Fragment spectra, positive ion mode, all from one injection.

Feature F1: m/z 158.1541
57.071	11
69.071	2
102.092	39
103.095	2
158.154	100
Likely formula C9H19NO ([M+H]+, ion C9H20NO+). Confidence 0.98. Observed at 560 s.
Peaks: m/z 57.071 C4H9+; m/z 69.071 C5H9+ loss of C4H11NO; m/z 102.092 C5H12NO+ loss of C4H8; m/z 158.154 C9H20NO+ (precursor)

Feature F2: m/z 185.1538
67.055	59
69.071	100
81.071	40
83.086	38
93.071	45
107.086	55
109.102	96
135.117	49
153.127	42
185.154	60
Likely formula C11H20O2 ([M+H]+, ion C11H21O2+). Confidence 0.91. Observed at 560 s.
Peaks: m/z 67.055 C5H7+; m/z 69.071 C5H9+; m/z 81.071 C6H9+; m/z 83.086 C6H11+; m/z 93.071 C7H9+ loss of C4H12O2; m/z 107.086 C8H11+ loss of C3H10O2; m/z 109.102 C8H13+ loss of C3H8O2; m/z 135.117 C10H15+ loss of CH6O2; m/z 153.127 C10H17O+ loss of CH4O; m/z 185.154 C11H21O2+ (precursor)

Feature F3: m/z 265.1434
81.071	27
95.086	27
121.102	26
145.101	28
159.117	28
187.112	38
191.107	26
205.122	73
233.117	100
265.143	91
The ion is C15H21O4+. Confidence 1.00. Observed at 561 s.
Peaks: m/z 81.071 C6H9+; m/z 95.086 C7H11+; m/z 145.101 C11H13+; m/z 159.117 C12H15+; m/z 187.112 C13H15O+ loss of C2H6O3; m/z 191.107 C12H15O2+ loss of C3H6O2; m/z 205.122 C13H17O2+ loss of C2H4O2; m/z 233.117 C14H17O3+ loss of CH4O; m/z 265.143 C15H21O4+ (precursor)

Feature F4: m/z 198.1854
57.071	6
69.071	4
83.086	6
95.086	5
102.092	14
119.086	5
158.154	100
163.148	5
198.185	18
The ion is C12H24NO+. Confidence 1.00. Observed at 561 s.
Peaks: m/z 57.071 C4H9+; m/z 69.071 C5H9+; m/z 83.086 C6H11+; m/z 95.086 C7H11+; m/z 158.154 C9H20NO+ loss of C3H4; m/z 163.148 C12H19+ loss of H2O + NH3; m/z 198.185 C12H24NO+ (precursor)

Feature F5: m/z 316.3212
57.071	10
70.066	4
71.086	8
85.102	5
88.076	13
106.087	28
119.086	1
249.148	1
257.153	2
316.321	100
The ion is C19H42NO2+. Confidence 1.00. Observed at 562 s.
Peaks: m/z 57.071 C4H9+; m/z 71.086 C5H11+; m/z 85.102 C6H13+; m/z 316.321 C19H42NO2+ (precursor)

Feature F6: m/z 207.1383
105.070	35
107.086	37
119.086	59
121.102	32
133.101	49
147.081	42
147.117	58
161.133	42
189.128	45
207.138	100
The ion is C13H19O2+. Confidence 0.99. Observed at 563 s.
Peaks: m/z 105.070 C8H9+; m/z 107.086 C8H11+; m/z 119.086 C9H11+ loss of C4H8O2; m/z 147.081 C10H11O+ loss of C3H8O; m/z 147.117 C11H15+ loss of C2H4O2; m/z 161.133 C12H17+ loss of CH2O2; m/z 189.128 C13H17O+ loss of H2O; m/z 207.138 C13H19O2+ (precursor)

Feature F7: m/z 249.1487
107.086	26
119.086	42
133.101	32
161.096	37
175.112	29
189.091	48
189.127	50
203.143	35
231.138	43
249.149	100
The ion is C15H21O3+. Confidence 1.00. Observed at 566 s.
Peaks: m/z 107.086 C8H11+; m/z 119.086 C9H11+; m/z 161.096 C11H13O+ loss of C4H8O2; m/z 175.112 C12H15O+ loss of C3H6O2; m/z 189.091 C12H13O2+ loss of C3H8O; m/z 189.127 C13H17O+ loss of C2H4O2; m/z 203.143 C14H19O+ loss of CH2O2; m/z 231.138 C15H19O2+ loss of H2O; m/z 249.149 C15H21O3+ (precursor)

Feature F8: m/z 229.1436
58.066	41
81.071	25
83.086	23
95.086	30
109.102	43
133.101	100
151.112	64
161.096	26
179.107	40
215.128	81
Likely formula C12H20O4 ([M+H]+, ion C12H21O4+). Confidence 0.94. Observed at 566 s.
Peaks: m/z 81.071 C6H9+; m/z 83.086 C6H11+; m/z 95.086 C7H11+; m/z 109.102 C8H13+; m/z 151.112 C10H15O+ loss of C2H6O3; m/z 161.096 C11H13O+ loss of CH8O3; m/z 179.107 C11H15O2+ loss of CH6O2; m/z 215.128 C11H19O4+ loss of CH2

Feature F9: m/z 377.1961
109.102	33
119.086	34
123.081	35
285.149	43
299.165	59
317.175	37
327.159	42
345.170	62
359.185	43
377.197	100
The ion is C21H29O6+. Confidence 1.00. Observed at 569 s.
Peaks: m/z 109.102 C8H13+; m/z 119.086 C9H11+; m/z 285.149 C18H21O3+ loss of C3H8O3; m/z 299.165 C19H23O3+ loss of C2H6O3; m/z 317.175 C19H25O4+ loss of C2H4O2; m/z 327.159 C20H23O4+ loss of CH6O2; m/z 345.170 C20H25O5+ loss of CH4O; m/z 377.197 C21H29O6+ (precursor)

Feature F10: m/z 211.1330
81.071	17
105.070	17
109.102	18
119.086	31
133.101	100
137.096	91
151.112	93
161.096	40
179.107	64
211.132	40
The ion is C12H19O3+. Confidence 1.00. Observed at 571 s.
Peaks: m/z 81.071 C6H9+; m/z 105.070 C8H9+; m/z 109.102 C8H13+; m/z 119.086 C9H11+ loss of C3H8O3; m/z 137.096 C9H13O+ loss of C3H6O2; m/z 151.112 C10H15O+ loss of C2H4O2; m/z 161.096 C11H13O+ loss of CH6O2; m/z 179.107 C11H15O2+ loss of CH4O; m/z 211.132 C12H19O3+ (precursor)

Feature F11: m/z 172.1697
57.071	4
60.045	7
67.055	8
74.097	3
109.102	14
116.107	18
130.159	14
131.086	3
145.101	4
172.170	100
Likely formula C10H21NO ([M+H]+, ion C10H22NO+). Confidence 1.00. Observed at 574 s.
Ranked candidates for C10H21NO [M+H]+: N,N-Dibutylacetamide, CCCCN(CCCC)C(C)=O 0.10; none of these 0.90
Peaks: m/z 57.071 C4H9+; m/z 60.045 C2H6NO+; m/z 67.055 C5H7+; m/z 74.097 C4H12N+ loss of C6H10O; m/z 109.102 C8H13+ loss of C2H9NO; m/z 116.107 C6H14NO+ loss of C4H8; m/z 130.159 C8H20N+ loss of C2H2O; m/z 172.170 C10H22NO+ (precursor)

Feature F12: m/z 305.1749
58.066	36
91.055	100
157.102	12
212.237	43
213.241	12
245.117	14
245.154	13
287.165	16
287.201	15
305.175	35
The ion is C18H25O4+. Confidence 0.99. Observed at 575 s.
Peaks: m/z 91.055 C7H7+; m/z 157.102 C12H13+; m/z 245.154 C16H21O2+ loss of C2H4O2; m/z 287.165 C18H23O3+ loss of H2O; m/z 305.175 C18H25O4+ (precursor)

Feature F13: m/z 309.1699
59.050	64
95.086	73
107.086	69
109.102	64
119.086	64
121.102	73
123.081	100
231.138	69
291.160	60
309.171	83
Formula only (level 4): C17H24O5, [M+H]+. Observed at 577 s.
Peaks: m/z 59.050 C3H7O+; m/z 95.086 C7H11+; m/z 107.086 C8H11+; m/z 109.102 C8H13+; m/z 119.086 C9H11+; m/z 231.138 C15H19O2+ loss of C2H6O3; m/z 291.160 C17H23O4+ loss of H2O; m/z 309.171 C17H25O5+ (precursor)

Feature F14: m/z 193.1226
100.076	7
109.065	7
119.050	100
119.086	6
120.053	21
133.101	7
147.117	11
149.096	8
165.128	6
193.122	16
The ion is C12H17O2+. Confidence 1.00. Observed at 577 s.
Peaks: m/z 109.065 C7H9O+ loss of C5H8O; m/z 119.050 C8H7O+ loss of C4H10O; m/z 119.086 C9H11+ loss of C3H6O2; m/z 147.117 C11H15+ loss of CH2O2; m/z 149.096 C10H13O+ loss of C2H4O; m/z 165.128 C11H17O+ loss of CO; m/z 193.122 C12H17O2+ (precursor)

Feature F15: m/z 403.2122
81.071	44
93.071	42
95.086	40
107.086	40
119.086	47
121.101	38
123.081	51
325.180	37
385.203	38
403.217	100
No confident match or formula. Observed at 577 s.

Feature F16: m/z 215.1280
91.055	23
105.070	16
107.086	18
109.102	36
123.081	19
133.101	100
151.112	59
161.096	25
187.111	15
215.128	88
The ion is C11H19O4+. Confidence 1.00. Observed at 577 s.
Peaks: m/z 91.055 C7H7+; m/z 105.070 C8H9+; m/z 107.086 C8H11+; m/z 109.102 C8H13+; m/z 151.112 C10H15O+ loss of CH2O2 + H2O; m/z 161.096 C11H13O+ loss of 3 H2O; m/z 215.128 C11H19O4+ (precursor)

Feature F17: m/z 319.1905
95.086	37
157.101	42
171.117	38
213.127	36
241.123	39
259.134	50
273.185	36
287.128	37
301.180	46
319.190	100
The ion is C19H27O4+. Confidence 1.00. Observed at 578 s.
Peaks: m/z 95.086 C7H11+; m/z 157.101 C12H13+; m/z 171.117 C13H15+; m/z 213.127 C15H17O+; m/z 241.123 C16H17O2+ loss of C3H10O2; m/z 259.134 C16H19O3+ loss of C3H8O; m/z 273.185 C18H25O2+ loss of CH2O2; m/z 301.180 C19H25O3+ loss of H2O; m/z 319.190 C19H27O4+ (precursor)

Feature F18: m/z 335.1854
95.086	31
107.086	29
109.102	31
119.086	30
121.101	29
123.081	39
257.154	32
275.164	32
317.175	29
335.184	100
Unknown. Observed at 580 s.

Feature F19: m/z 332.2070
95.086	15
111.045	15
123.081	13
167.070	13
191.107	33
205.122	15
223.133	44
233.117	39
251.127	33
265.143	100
Likely formula C16H26O6 ([M+NH4]+, ion C16H30NO6+). Confidence 0.92. Observed at 580 s.
Peaks: m/z 95.086 C7H11+; m/z 111.045 C6H7O2+; m/z 167.070 C9H11O3+; m/z 205.122 C13H17O2+; m/z 223.133 C13H19O3+; m/z 233.117 C14H17O3+ loss of C2H13NO3; m/z 251.127 C14H19O4+ loss of C2H11NO2; m/z 265.143 C15H21O4+ loss of CH9NO2

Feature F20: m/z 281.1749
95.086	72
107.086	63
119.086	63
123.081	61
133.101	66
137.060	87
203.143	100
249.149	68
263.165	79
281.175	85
The ion is C16H25O4+. Confidence 1.00. Observed at 580 s.
Peaks: m/z 95.086 C7H11+; m/z 107.086 C8H11+; m/z 119.086 C9H11+; m/z 137.060 C8H9O2+; m/z 203.143 C14H19O+ loss of C2H6O3; m/z 249.149 C15H21O3+ loss of CH4O; m/z 263.165 C16H23O3+ loss of H2O; m/z 281.175 C16H25O4+ (precursor)

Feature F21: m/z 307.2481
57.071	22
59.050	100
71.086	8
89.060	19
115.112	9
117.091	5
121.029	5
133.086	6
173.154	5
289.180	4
Likely formula C16H34O5 ([M+H]+, ion C16H35O5+). Class: Organooxygen compounds. Confidence 0.98. Observed at 581 s.
Ranked candidates for C16H34O5 [M+H]+: 3-[3-[3-(3-butoxypropoxy)propoxy]propoxy]propan-1-ol, CCCCOCCCOCCCOCCCOCCCO 0.18; CCCCOCC(C)OCC(C)OCC(C)OCC(C)O 0.14; none of these 0.68
Peaks: m/z 57.071 C4H9+; m/z 59.050 C3H7O+; m/z 71.086 C5H11+; m/z 89.060 C4H9O2+; m/z 115.112 C7H15O+; m/z 117.091 C6H13O2+; m/z 173.154 C10H21O2+

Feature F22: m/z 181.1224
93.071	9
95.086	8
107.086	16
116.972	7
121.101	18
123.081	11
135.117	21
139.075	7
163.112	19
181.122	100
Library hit: Dihydroactinidiolide; C11H16O2; [M+H]+; CC1(C)CCCC2(C)OC(=O)C=C12. Class: Organoheterocyclic compounds > Benzofurans. Observed at 581 s.
Peaks: m/z 93.071 C7H9+ loss of C4H8O2; m/z 95.086 C7H11+ loss of C4H6O2; m/z 107.086 C8H11+ loss of C3H6O2; m/z 135.117 C10H15+ loss of CH2O2; m/z 139.075 C8H11O2+ loss of C3H6; m/z 163.112 C11H15O+ loss of H2O; m/z 181.122 C11H17O2+ (precursor)

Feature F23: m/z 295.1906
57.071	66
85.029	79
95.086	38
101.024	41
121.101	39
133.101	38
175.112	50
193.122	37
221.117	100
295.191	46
The ion is C17H27O4+. Confidence 1.00. Observed at 582 s.
Peaks: m/z 57.071 C4H9+; m/z 85.029 C4H5O2+; m/z 95.086 C7H11+; m/z 101.024 C4H5O3+; m/z 175.112 C12H15O+; m/z 193.122 C12H17O2+; m/z 221.117 C13H17O3+ loss of C4H10O; m/z 295.191 C17H27O4+ (precursor)

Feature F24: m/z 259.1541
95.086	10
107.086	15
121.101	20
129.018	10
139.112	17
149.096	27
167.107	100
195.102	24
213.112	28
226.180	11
Likely formula C13H22O5 ([M+H]+, ion C13H23O5+). Confidence 0.96. Observed at 583 s.
Peaks: m/z 95.086 C7H11+; m/z 107.086 C8H11+; m/z 129.018 C5H5O4+; m/z 139.112 C9H15O+; m/z 149.096 C10H13O+; m/z 167.107 C10H15O2+ loss of C3H8O3; m/z 195.102 C11H15O3+ loss of C2H8O2; m/z 213.112 C11H17O4+ loss of C2H6O

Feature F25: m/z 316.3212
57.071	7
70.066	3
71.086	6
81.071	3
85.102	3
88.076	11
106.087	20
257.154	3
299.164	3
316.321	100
The ion is C19H42NO2+. Confidence 1.00. Observed at 583 s.
Peaks: m/z 57.071 C4H9+; m/z 71.086 C5H11+; m/z 81.071 C6H9+; m/z 85.102 C6H13+; m/z 316.321 C19H42NO2+ (precursor)

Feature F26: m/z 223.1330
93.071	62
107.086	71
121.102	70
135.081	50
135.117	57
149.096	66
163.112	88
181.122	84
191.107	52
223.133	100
The ion is C13H19O3+. Confidence 1.00. Observed at 583 s.
Peaks: m/z 93.071 C7H9+; m/z 107.086 C8H11+; m/z 135.081 C9H11O+ loss of C4H8O2; m/z 135.117 C10H15+ loss of C3H4O3; m/z 149.096 C10H13O+ loss of C3H6O2; m/z 163.112 C11H15O+ loss of C2H4O2; m/z 181.122 C11H17O2+ loss of C2H2O; m/z 191.107 C12H15O2+ loss of CH4O; m/z 223.133 C13H19O3+ (precursor)

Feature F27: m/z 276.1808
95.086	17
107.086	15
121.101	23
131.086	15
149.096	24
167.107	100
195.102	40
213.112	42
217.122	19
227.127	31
Likely formula C13H22O5 ([M+NH4]+, ion C13H26NO5+). Confidence 1.00. Observed at 584 s.
Peaks: m/z 95.086 C7H11+; m/z 107.086 C8H11+; m/z 131.086 C10H11+; m/z 149.096 C10H13O+; m/z 167.107 C10H15O2+; m/z 195.102 C11H15O3+ loss of C2H11NO2; m/z 213.112 C11H17O4+ loss of C2H9NO; m/z 227.127 C12H19O4+ loss of CH7NO

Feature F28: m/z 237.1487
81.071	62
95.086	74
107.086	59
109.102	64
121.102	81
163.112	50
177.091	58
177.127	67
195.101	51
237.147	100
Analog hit: Walleminone | C=C1CC(O)C(O)C(C)C(=O)CC2C1CC2(C)C | [M+H-H2O]+ | delta +1.9793 | +O -CH2. Ion formula C14H21O3+. The formula is firmer than the structure. Observed at 584 s.
Peaks: m/z 81.071 C6H9+; m/z 95.086 C7H11+; m/z 107.086 C8H11+; m/z 109.102 C8H13+; m/z 163.112 C11H15O+ loss of C3H6O2; m/z 177.091 C11H13O2+ loss of C3H8O; m/z 177.127 C12H17O+ loss of C2H4O2; m/z 237.147 C14H21O3+ (precursor)

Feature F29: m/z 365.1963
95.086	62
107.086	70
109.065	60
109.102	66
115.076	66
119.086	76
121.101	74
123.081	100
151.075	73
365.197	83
Likely formula C20H28O6 ([M+H]+, ion C20H29O6+). Confidence 0.76. Observed at 585 s.
Peaks: m/z 95.086 C7H11+; m/z 107.086 C8H11+; m/z 109.065 C7H9O+; m/z 109.102 C8H13+; m/z 115.076 C6H11O2+; m/z 119.086 C9H11+; m/z 151.075 C9H11O2+; m/z 365.197 C20H29O6+ (precursor)

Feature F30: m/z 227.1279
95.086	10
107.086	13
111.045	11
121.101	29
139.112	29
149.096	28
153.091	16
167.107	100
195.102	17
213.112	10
The ion is C12H19O4+. Confidence 1.00. May be an in-source fragment of F27. Observed at 585 s.
Peaks: m/z 95.086 C7H11+; m/z 107.086 C8H11+; m/z 111.045 C6H7O2+; m/z 139.112 C9H15O+ loss of C3H4O3; m/z 149.096 C10H13O+ loss of C2H6O3; m/z 153.091 C9H13O2+ loss of C3H6O2; m/z 167.107 C10H15O2+ loss of C2H4O2; m/z 195.102 C11H15O3+ loss of CH4O; m/z 213.112 C11H17O4+ loss of CH2

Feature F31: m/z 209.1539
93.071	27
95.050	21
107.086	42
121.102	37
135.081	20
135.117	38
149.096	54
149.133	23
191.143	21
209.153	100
The ion is C13H21O2+. Confidence 1.00. Observed at 586 s.
Peaks: m/z 93.071 C7H9+; m/z 95.050 C6H7O+; m/z 107.086 C8H11+; m/z 135.081 C9H11O+ loss of C4H10O; m/z 135.117 C10H15+ loss of C3H6O2; m/z 149.096 C10H13O+ loss of C3H8O; m/z 149.133 C11H17+ loss of C2H4O2; m/z 191.143 C13H19O+ loss of H2O; m/z 209.153 C13H21O2+ (precursor)

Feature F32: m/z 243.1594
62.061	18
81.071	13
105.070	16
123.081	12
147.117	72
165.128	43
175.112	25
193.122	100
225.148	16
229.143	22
Likely formula C13H22O4 ([M+H]+, ion C13H23O4+). Confidence 0.96. Observed at 588 s.
Peaks: m/z 81.071 C6H9+; m/z 105.070 C8H9+; m/z 147.117 C11H15+ loss of C2H8O4; m/z 165.128 C11H17O+ loss of C2H6O3; m/z 175.112 C12H15O+ loss of CH8O3; m/z 193.122 C12H17O2+ loss of CH6O2; m/z 229.143 C12H21O4+ loss of CH2

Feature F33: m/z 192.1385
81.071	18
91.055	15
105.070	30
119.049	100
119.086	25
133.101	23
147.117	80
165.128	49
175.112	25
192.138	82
The ion is C12H18NO+. Confidence 1.00. Observed at 588 s.
Peaks: m/z 81.071 C6H9+; m/z 91.055 C7H7+; m/z 105.070 C8H9+ loss of C4H9NO; m/z 119.049 C8H7O+ loss of C4H11N; m/z 119.086 C9H11+ loss of C3H7NO; m/z 147.117 C11H15+ loss of CH3NO; m/z 165.128 C11H17O+ loss of HCN; m/z 175.112 C12H15O+ loss of NH3; m/z 192.138 C12H18NO+ (precursor)

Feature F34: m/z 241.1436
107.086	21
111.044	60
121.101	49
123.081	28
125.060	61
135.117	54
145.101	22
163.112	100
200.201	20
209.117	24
The ion is C13H21O4+. Confidence 0.99. Observed at 589 s.
Peaks: m/z 107.086 C8H11+; m/z 111.044 C6H7O2+; m/z 125.060 C7H9O2+; m/z 135.117 C10H15+; m/z 145.101 C11H13+ loss of C2H8O4; m/z 163.112 C11H15O+ loss of C2H6O3; m/z 209.117 C12H17O3+ loss of CH4O

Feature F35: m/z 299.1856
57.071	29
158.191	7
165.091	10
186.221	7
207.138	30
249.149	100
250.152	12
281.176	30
Likely formula C16H26O5 ([M+H]+, ion C16H27O5+). Confidence 0.92. Observed at 590 s.
Peaks: m/z 57.071 C4H9+; m/z 165.091 C10H13O2+; m/z 207.138 C13H19O2+ loss of C3H8O3; m/z 249.149 C15H21O3+ loss of CH6O2; m/z 281.176 C16H25O4+ loss of H2O

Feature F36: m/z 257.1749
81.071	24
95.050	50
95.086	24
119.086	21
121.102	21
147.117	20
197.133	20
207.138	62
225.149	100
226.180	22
Likely formula C14H24O4 ([M+H]+, ion C14H25O4+). Confidence 0.97. Observed at 593 s.
Peaks: m/z 81.071 C6H9+; m/z 95.050 C6H7O+; m/z 95.086 C7H11+; m/z 119.086 C9H11+; m/z 147.117 C11H15+; m/z 207.138 C13H19O2+ loss of CH6O2; m/z 225.149 C13H21O3+ loss of CH4O

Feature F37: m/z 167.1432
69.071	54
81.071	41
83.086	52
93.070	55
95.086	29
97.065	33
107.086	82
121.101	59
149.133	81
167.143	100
The ion is C11H19O+. Confidence 1.00. Observed at 595 s.
Peaks: m/z 69.071 C5H9+ loss of C6H10O; m/z 81.071 C6H9+ loss of C5H10O; m/z 83.086 C6H11+ loss of C5H8O; m/z 93.070 C7H9+ loss of C4H10O; m/z 95.086 C7H11+ loss of C4H8O; m/z 97.065 C6H9O+ loss of C5H10; m/z 107.086 C8H11+ loss of C3H8O; m/z 149.133 C11H17+ loss of H2O; m/z 167.143 C11H19O+ (precursor)

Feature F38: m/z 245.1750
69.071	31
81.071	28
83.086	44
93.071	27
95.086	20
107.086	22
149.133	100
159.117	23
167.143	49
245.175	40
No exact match. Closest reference: Dodecanedioic acid, O=C(O)CCCCCCCCCCC(=O)O ([M+H]+ 231.1591), shifted by +14.0157 (+CH2). So [M+H]+ of C13H24O4. Probably one more CH2 (methylated form or homolog); the site is not known. The scaffold is a hypothesis. Observed at 596 s.
Peaks: m/z 69.071 C5H9+; m/z 81.071 C6H9+; m/z 83.086 C6H11+; m/z 93.071 C7H9+; m/z 95.086 C7H11+; m/z 107.086 C8H11+; m/z 149.133 C11H17+ loss of C2H8O4; m/z 159.117 C12H15+ loss of CH10O4; m/z 167.143 C11H19O+ loss of C2H6O3; m/z 245.175 C13H25O4+ (precursor)

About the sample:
Source given for the study: environmental samples
Preparation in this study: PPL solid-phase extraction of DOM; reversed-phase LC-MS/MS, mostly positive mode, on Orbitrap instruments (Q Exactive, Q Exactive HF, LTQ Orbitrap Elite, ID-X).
Run details: extract: PPL solid-phase extraction; method: laboratory 12; material: marine dissolved organic matter, PPL extract
Project: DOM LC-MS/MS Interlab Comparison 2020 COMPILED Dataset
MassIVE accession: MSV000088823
